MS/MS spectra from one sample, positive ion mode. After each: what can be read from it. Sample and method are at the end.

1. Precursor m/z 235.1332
121.065	999	C8H9O+
217.123	552	C14H17O2+ (loss of H2O)
235.133	550	C14H19O3+ (precursor)
107.086	477	C8H11+
93.071	459	C7H9+
81.071	456	C6H9+
109.065	393	C7H9O+
175.113	354	C12H15O+ (loss of C2H4O2)
105.070	350	C8H9+
147.117	317	C11H15+ (loss of C3H4O3)
159.066	310
119.086	282	C9H11+
199.112	268	C14H15O+ (loss of 2 H2O)
189.128	260	C13H17O+ (loss of CH2O2)
Annotation: Composition C14H19O3+; not identified further. tR 10.7 min.

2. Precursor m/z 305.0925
259.087	999	C17H11N2O+ (loss of CH2O2)
305.093	953	C18H13N2O3+ (precursor)
277.098	705	C17H13N2O2+ (loss of CO)
260.091	203
278.101	149
Annotation: Ion C18H13N2O3+, likely [M+H]+ of C18H12N2O3; structure open. tR 10.8 min.
Ranked candidates for C18H12N2O3 [M+H]+: O=C(O)c1cc2c([nH]c3ccccc32)c(-c2ccc(O)cc2)n1 47%; O=C(O)c1cc2c([nH]c3ccccc32)c(-c2cccc(O)c2)n1 13%; 6-phenoxy-9H-pyrido[3,4-b]indole-3-carboxylic acid, O=C(O)c1cc2c(cn1)[nH]c1ccc(Oc3ccccc3)cc12 5%; none of these 35%

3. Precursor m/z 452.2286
209.081	999	C11H13O4+
149.060	232	C9H9O2+
177.055	142	C10H9O3+
210.085	117
181.087	113	C10H13O3+
121.065	103	C8H9O+
93.034	65	C6H5O+
106.042	64
153.091	54	C9H13O2+
273.113	42	C16H17O4+
125.060	31
Annotation: Ion C23H34NO8+, likely [M+NH4]+ of C23H30O8; structure open. tR 10.8 min.
Ranked candidates for C23H30O8 [M+NH4]+: Myristicanol A, COc1cc(C(O)C(C)Oc2c(OC)cc(C=CCO)cc2OC)cc(OC)c1OC 15%; COc1cc(C(OC)C(C)Oc2c(OC)cc(C=CCO)cc2OC)cc(OC)c1O (in silico) 8%; none of these 77%

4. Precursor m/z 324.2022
85.029	999	C4H5O2+
109.102	715	C8H13+
67.055	532	C5H7+
163.061	418	C6H11O5+
127.039	342	C6H7O3+
145.050	341	C6H9O4+
137.060	304	C8H9O2+
261.042	211
307.190	211
145.123	178	C8H17O2+
69.034	178	C4H5O+
95.086	156	C7H11+
97.029	148	C5H5O2+
289.181	126
Annotation: Ion C14H30NO7+, likely [M+NH4]+ of C14H26O7; structure open. tR 10.8 min.

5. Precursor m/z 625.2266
625.228	999	C31H38NaO12+ (precursor)
205.048	847	C9H10NaO4+
107.050	85	C7H7O+
206.052	80
429.154	64	C21H26NaO8+
137.060	57	C8H9O2+
Annotation: Ion C31H38NaO12+, likely [M+Na]+ of C31H38O12; structure open. tR 10.9 min.

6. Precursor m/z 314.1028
131.050	999	C9H7O+
167.034	672	C8H7O4+
148.076	452	C9H10NO+
103.055	175	C8H7+
132.053	118
121.029	109	C7H5O2+
168.038	75
149.080	39
283.098	31
Annotation: Ion C17H16NO5+, likely [M+H]+ of C17H15NO5; structure open. tR 10.9 min.

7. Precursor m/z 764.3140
153.055	999	C8H9O3+
325.108	530	C19H17O5+
357.135	509	C20H21O6+
339.124	358	C20H19O5+
387.145	317	C21H23O7+
111.045	236	C6H7O2+
369.134	226	C21H21O6+
125.060	164	C7H9O2+
307.097	161
326.112	125
247.097	110	C14H15O4+
358.135	103
167.071	102	C9H11O3+
121.029	100	C7H5O2+
Annotation: Ion C37H50NO16+, likely [M+NH4]+ of C37H46O16; structure open. tR 10.9 min.

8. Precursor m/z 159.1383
141.128	999	C9H17O+ (loss of H2O)
71.086	484	C5H11+ (loss of C4H8O2)
71.050	387	C4H7O+ (loss of C5H12O)
99.081	333	C6H11O+ (loss of C3H8O)
142.132	152
81.071	141	C6H9+ (loss of C3H10O2)
114.056	123
114.092	115
131.086	98
68.050	88
72.045	86
72.082	72
142.087	67
117.070	65
Annotation: Ion C9H19O2+, likely [M+H]+ of C9H18O2; structure open. tR 10.9 min.
Ranked candidates for C9H18O2 [M+H]+: 1-hydroxynonan-4-one, CCCCCC(=O)CCCO 19%; none of these 81%

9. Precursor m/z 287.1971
112.076	999	C6H10NO+
70.066	653	C4H8N+
175.108	578	C7H15N2O3+
95.086	166	C7H11+
287.197	132	C14H27N2O4+ (precursor)
193.098	119
129.103	115	C6H13N2O+
269.187	83	C14H25N2O3+ (loss of H2O)
176.112	81
113.080	80
116.071	63	C5H10NO2+
227.058	62
115.087	60	C5H11N2O+
227.176	55	C12H23N2O2+ (loss of C2H4O2)
Annotation: Ion C14H27N2O4+, likely [M+H]+ of C14H26N2O4; structure open. Class: Carboxylic acids and derivatives. tR 11.0 min.
Ranked candidates for C14H26N2O4 [M+H]+: CCCCCCC(=O)NCCCC(NC(C)=O)C(=O)O (in silico) 5%; CCCCCCC(=O)NC(CCCNC(C)=O)C(=O)O (in silico) 5%; none of these 90%

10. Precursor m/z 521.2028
181.050	999	C9H9O4+
521.200	469	C26H33O11+ (precursor)
137.060	398	C8H9O2+
503.192	271	C26H31O10+ (loss of H2O)
371.151	184	C21H23O6+
167.071	147	C9H11O3+
131.050	108	C9H7O+
365.140	104
504.196	94
182.054	92
177.055	91	C10H9O3+
369.134	76
485.184	74	C26H29O9+ (loss of 2 H2O)
85.029	71	C4H5O2+
Annotation: Ion C26H33O11+, likely [M+H]+ of C26H32O11; structure open. tR 11.0 min.

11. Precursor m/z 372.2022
175.076	999	C11H11O2+
167.071	609	C9H11O3+
193.087	482	C11H13O3+
355.155	239
133.065	119	C9H9O+
161.060	111	C10H9O2+
147.081	108	C10H11O+
187.076	108	C12H11O2+
105.071	106	C8H9+
126.092	103
119.086	81	C9H11+
84.082	76
132.058	64
201.092	62	C13H13O2+
Annotation: Ion C18H30NO7+, likely [M+NH4]+ of C18H26O7; structure open. tR 11.0 min.

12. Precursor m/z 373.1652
175.076	999	C11H11O2+
167.071	608	C9H11O3+
193.087	524	C11H13O3+
355.155	214	C21H23O5+ (loss of H2O)
176.079	141
147.081	115	C10H11O+
161.060	110	C10H9O2+
105.071	101	C8H9+
133.065	97	C9H9O+
187.076	89	C12H11O2+
119.086	83	C9H11+
194.090	71
160.052	62
201.092	61	C13H13O2+
Annotation: Composition C21H25O6+; not identified further. tR 11.0 min.

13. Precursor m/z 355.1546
175.076	999	C11H11O2+
355.155	521	C21H23O5+ (precursor)
167.071	414	C9H11O3+
193.086	255	C11H13O3+
147.081	159	C10H11O+
169.065	150	C12H9O+
176.079	115
161.060	102	C10H9O2+
201.092	65	C13H13O2+
141.070	61	C11H9+
133.065	58	C9H9O+
119.086	57	C9H11+
105.071	53	C8H9+
132.058	43
Annotation: Composition C21H23O5+; not identified further. tR 11.0 min.

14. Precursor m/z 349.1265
349.126	999	C16H22NaO7+ (precursor)
232.071	325	C11H13NaO4+•
60.045	130
107.050	102	C7H7O+
177.055	68	C10H9O3+
233.075	52
181.050	52	C9H9O4+
149.060	48	C9H9O2+
332.149	45
85.029	27	C4H5O2+
290.187	24
277.216	23
167.070	23	C9H11O3+
217.048	22	C10H10NaO4+
Annotation: Ion C16H22NaO7+, likely [M+Na]+ of C16H22O7; structure open. tR 11.0 min.
Ranked candidates for C16H22O7 [M+Na]+: COc1cc(C=CCO)cc(OC)c1OC(CO)COC(C)=O (in silico) 7%; COC(=O)C(C)(O)COc1c(OC)cc(C=CCO)cc1OC (in silico) 3%; none of these 90%

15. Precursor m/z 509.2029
233.081	999	C13H13O4+
107.050	966	C7H7O+
167.071	770	C9H11O3+
491.193	744	C25H31O10+ (loss of H2O)
181.050	567	C9H9O4+
492.195	248
263.092	223	C14H15O5+
218.058	215	C12H10O4+•
417.154	204
509.202	189	C25H33O11+ (precursor)
137.060	176	C8H9O2+
235.097	162
177.055	136	C10H9O3+
234.085	133
Annotation: Ion C25H33O11+, likely [M+H]+ of C25H32O11; structure open. tR 11.1 min.

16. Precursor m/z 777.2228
777.221	999	C34H42NaO19+ (precursor)
107.050	862	C7H7O+
247.058	491	C11H12NaO5+
285.059	277	C10H14NaO8+
137.060	84	C8H9O2+
409.113	77	C17H22NaO10+
615.168	73
167.071	62	C9H11O3+
363.102	59
719.192	58
175.076	52	C11H11O2+
626.658	51
97.029	49	C5H5O2+
181.050	49	C9H9O4+
Annotation: Ion C34H42NaO19+, likely [M+Na]+ of C34H42O19; structure open. tR 11.1 min.

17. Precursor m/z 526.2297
123.045	999	C7H7O2+
483.222	837
279.158	701
441.211	638
107.050	589	C7H7O+
179.071	388	C10H11O3+
91.055	372	C7H7+
225.076	323	C11H13O5+
145.065	315	C10H9O+
189.054	252
98.097	237
211.180	182
70.066	182
413.181	166
Annotation: Composition C25H36NO11+; not identified further. This ion alone may not settle the call. tR 11.1 min.

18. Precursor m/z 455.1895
455.190	999	C20H32NaO10+ (precursor)
293.137	163	C14H22NaO5+
203.053	105	C6H12NaO6+
294.140	31
231.136	18	C13H20NaO2+
229.156	18
275.126	13	C14H20NaO4+
70.066	13
303.071	11	C10H16NaO9+
143.032	8	C4H8NaO4+
204.057	7
438.248	7
Annotation: Ion C20H32NaO10+, likely [M+Na]+ of C20H32O10; structure open. tR 11.1 min.

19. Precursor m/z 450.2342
253.144	999	C14H21O4+
165.128	696	C11H17O+
147.117	465	C11H15+
229.144	259	C12H21O4+
271.155	207	C14H23O5+
254.148	176
123.117	138	C9H15+
193.123	126	C12H17O2+
107.086	120	C8H11+
235.134	117	C14H19O3+
183.139	116	C11H19O2+
93.071	100	C7H9+
105.071	97	C8H9+
217.123	95	C14H17O2+
Annotation: Ion C20H36NO10+, likely [M+NH4]+ of C20H32O10; structure open. tR 11.1 min.

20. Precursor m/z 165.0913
124.052	999	C7H8O2+•
105.071	647	C8H9+ (loss of C2H4O2)
137.060	622	C8H9O2+ (loss of C2H4)
133.065	365	C9H9O+ (loss of CH4O)
165.091	127	C10H13O2+ (precursor)
109.029	127	C6H5O2+ (loss of C4H8)
125.056	107
106.074	89
138.063	85
79.055	71	C6H7+ (loss of C4H6O2)
134.069	55
109.066	50	C7H9O+ (loss of C3H4O)
103.055	37
Annotation: Ion C10H13O2+, likely [M+H]+ of C10H12O2; structure open. tR 11.2 min.

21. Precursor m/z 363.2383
291.196	999	C18H27O3+ (loss of H8O4)
95.050	344	C6H7O+
123.081	314	C8H11O+
109.065	292	C7H9O+
81.071	286	C6H9+
292.200	248
309.206	232
327.218	171	C18H31O5+ (loss of 2 H2O)
363.237	145	C18H35O7+ (precursor)
93.071	143	C7H9+
273.186	142	C18H25O2+ (loss of H10O5)
237.149	127
67.055	122	C5H7+
223.134	121
Annotation: Ion C18H35O7+, likely [M+H]+ of C18H34O7; structure open. tR 11.2 min.

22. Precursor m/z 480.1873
301.108	999	C17H17O5+
269.082	757	C16H13O4+
209.060	315	C14H9O2+
181.065	277	C13H9O+
302.111	182
226.063	174	C14H10O3+•
270.085	151
85.029	121	C4H5O2+
241.087	81	C15H13O3+
210.066	79
70.066	65
182.068	39
120.081	38
213.092	34
Annotation: Ion C23H30NO10+, likely [M+NH4]+ of C23H26O10; structure open. tR 11.2 min.

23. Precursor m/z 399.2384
219.175	999	C15H23O+
135.117	234	C10H15+
109.102	180	C8H13+
399.240	179	C21H35O7+ (precursor)
93.071	172	C7H9+
220.179	166
73.029	111	C3H5O2+
69.034	106	C4H5O+
137.096	97	C9H13O+
135.081	83	C9H11O+
111.081	71	C7H11O+
107.086	71	C8H11+
123.117	69	C9H15+
85.029	66	C4H5O2+
Annotation: Ion C21H35O7+, likely [M+H]+ of C21H34O7; structure open. Class: Prenol lipids. tR 11.2 min.

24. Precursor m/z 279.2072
262.181	999	C16H24NO2+ (loss of NH3)
149.024	887
94.066	772	C6H8N+
279.208	338	C16H27N2O2+ (precursor)
120.081	297	C8H10N+
236.165	295	C14H22NO2+ (loss of C2H5N)
263.184	278
107.050	128	C7H7O+
150.027	121
86.097	112	C5H12N+
57.071	110	C4H9+
144.081	95	C10H10N+
80.050	79	C5H6N+
251.092	77
Annotation: Composition C16H27N2O2+; not identified further. tR 11.2 min.

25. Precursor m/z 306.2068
219.175	999	C15H23O+ (loss of C3H5NO2)
306.208	903	C18H28NO3+ (precursor)
289.179	686
264.079	422
107.050	412	C7H7O+
251.107	388
109.066	279	C7H9O+
288.196	271	C18H26NO2+ (loss of H2O)
71.086	237	C5H11+
219.081	237
271.169	233
93.071	202	C7H9+
91.055	199	C7H7+
79.055	186	C6H7+
Annotation: Composition C18H28NO3+; not identified further. tR 11.2 min.

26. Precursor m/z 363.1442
167.071	999	C9H11O3+
165.055	720	C9H9O3+
193.087	436	C11H13O3+
107.050	402	C7H7O+
163.076	381	C10H11O2+
137.060	215	C8H9O2+
185.108	128
257.129	99
191.071	83	C11H11O3+
131.050	80	C9H7O+
168.073	79
133.065	76	C9H9O+
166.058	75
161.060	70	C10H9O2+
Annotation: Composition C19H23O7+; not identified further. tR 11.3 min.

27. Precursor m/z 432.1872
211.097	999	C11H15O4+
84.082	445
57.034	300	C3H5O+
212.100	149
86.097	130
181.050	117	C9H9O4+
89.060	113	C4H9O2+
107.050	90	C7H7O+
415.255	69
167.071	59	C9H11O3+
133.086	53	C6H13O3+
106.050	40
85.029	39
211.117	38
Annotation: Composition C19H30NO10+; not identified further. tR 11.3 min.

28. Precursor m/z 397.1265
397.128	999	C20H22NaO7+ (precursor)
202.061	326	C10H11NaO3+•
201.053	39	C10H10NaO3+
161.096	34	C11H13O+
85.029	34	C4H5O2+
203.064	33
217.159	33
187.038	26	C9H8NaO3+
166.087	22
137.060	17	C8H9O2+
380.245	17
107.050	15	C7H7O+
379.164	14
97.066	10
Annotation: Ion C20H22NaO7+, likely [M+Na]+ of C20H22O7; structure open. tR 11.3 min.
Ranked candidates for C20H22O7 [M+Na]+: COc1cc(C(=O)C(CO)Oc2ccc(C=CCO)cc2OC)ccc1O (in silico) 18%; COc1cc(C2Oc3cc(C=CCO)cc(OC)c3OC2CO)ccc1O 4%; none of these 78%

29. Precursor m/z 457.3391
86.097	999	C5H12N+
231.171	209	C11H23N2O3+
227.176	190	C12H23N2O2+
199.181	170	C11H23N2O+
340.260	96	C18H34N3O3+
457.339	60	C23H45N4O5+ (precursor)
87.100	51
209.154	36
69.071	32
Annotation: Ion C23H45N4O5+, likely [M+H]+ of C23H44N4O5; structure open. tR 11.4 min.

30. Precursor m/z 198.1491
74.097	999	C4H12N+
198.149	590	C11H20NO2+ (precursor)
100.076	322	C5H10NO+ (loss of C6H10O)
180.139	198	C11H18NO+ (loss of H2O)
163.087	155
181.098	120
121.076	97
83.086	92	C6H11+
135.092	90
154.123	85	C9H16NO+ (loss of C2H4O)
72.045	83	C3H6NO+
84.045	64	C4H6NO+
109.077	60
170.084	55
Annotation: Composition C11H20NO2+; not identified further. tR 11.4 min.

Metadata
Sample origin: Cyrtopodium glutiniferum
Instrument: Q Exactive Plus
Preparation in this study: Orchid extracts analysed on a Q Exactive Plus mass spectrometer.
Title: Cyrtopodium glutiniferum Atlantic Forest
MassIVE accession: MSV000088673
